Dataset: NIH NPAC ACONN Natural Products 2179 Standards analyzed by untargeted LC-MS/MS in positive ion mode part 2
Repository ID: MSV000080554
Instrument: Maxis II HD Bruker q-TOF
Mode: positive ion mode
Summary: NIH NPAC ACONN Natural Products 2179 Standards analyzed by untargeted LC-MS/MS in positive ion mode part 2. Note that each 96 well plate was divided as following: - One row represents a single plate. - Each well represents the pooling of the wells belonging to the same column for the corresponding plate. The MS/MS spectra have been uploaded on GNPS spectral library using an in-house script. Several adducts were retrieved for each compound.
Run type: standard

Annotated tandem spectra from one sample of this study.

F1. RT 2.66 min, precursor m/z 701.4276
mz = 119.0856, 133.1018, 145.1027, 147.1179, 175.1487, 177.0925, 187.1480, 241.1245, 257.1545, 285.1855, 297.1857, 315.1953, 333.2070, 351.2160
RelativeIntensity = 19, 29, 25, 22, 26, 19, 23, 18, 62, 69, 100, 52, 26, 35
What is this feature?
Ion formula C40H61O10+; adduct and structure open. (p = 1.00).
Structure candidates, most likely first: Andrographolide, C=C1CCC2C(C)(CO)C(O)CCC2(C)C1CC=C1C(=O)OCC1O as [2M+H]+ (26%) | C=C1CCC2C(C)(CO)C(O)CCC2(C)C1CC(O)C1=CCOC1=O as [2M+H]+ (17%) | C=C1CCC2C(C)(CO)C(O)CCC2(C)C1CC=C1C(=O)OCC1OC(=O)C(=CCO)C(O)CC1C(=C)CCC2C(C)(CO)C(O)CCC12C as [M+H]+ (15%) | 14-deoxy-11-hydroxyandrographolide, C=C1CCC2C(C)(CO)C(O)CCC2(C)C1C(O)CC1=CCOC1=O as [2M+H]+ (7%) | CC12CCC3C(C)(CO)C(O)CCC3(C)C1CC(C1=CCOC1=O)O2 as [2M+H]+ (5%) | not listed (30%)

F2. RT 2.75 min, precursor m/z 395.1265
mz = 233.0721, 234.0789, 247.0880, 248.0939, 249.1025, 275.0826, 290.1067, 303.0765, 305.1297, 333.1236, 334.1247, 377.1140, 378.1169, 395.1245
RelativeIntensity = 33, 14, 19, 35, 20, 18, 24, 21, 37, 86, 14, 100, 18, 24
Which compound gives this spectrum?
Ion C21H19N2O6+, likely [M+H]+ of C21H18N2O6; structure open. Class: Camptothecins. (p = 0.96)

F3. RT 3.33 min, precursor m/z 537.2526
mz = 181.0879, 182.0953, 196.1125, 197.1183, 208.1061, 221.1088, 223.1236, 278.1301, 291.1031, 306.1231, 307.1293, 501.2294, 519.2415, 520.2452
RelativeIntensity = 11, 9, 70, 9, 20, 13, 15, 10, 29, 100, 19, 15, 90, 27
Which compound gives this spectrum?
Ion C32H33N4O4+, likely [M+H]+ of C32H32N4O4; structure open. (p = 0.90)

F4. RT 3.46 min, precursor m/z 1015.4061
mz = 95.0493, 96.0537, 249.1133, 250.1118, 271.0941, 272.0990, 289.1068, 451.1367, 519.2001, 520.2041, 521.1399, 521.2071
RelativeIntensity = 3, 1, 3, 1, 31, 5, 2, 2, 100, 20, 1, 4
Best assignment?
Ion formula C56H64NaO16+; adduct and structure open. Class: Organooxygen compounds. (p = 0.97)

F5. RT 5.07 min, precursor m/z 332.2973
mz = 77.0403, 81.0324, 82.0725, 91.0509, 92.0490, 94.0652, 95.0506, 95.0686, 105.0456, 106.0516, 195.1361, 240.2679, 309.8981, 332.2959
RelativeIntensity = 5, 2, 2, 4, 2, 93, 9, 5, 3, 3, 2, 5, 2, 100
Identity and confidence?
Ion formula C22H38NO+; adduct and structure open. (p = 0.94)
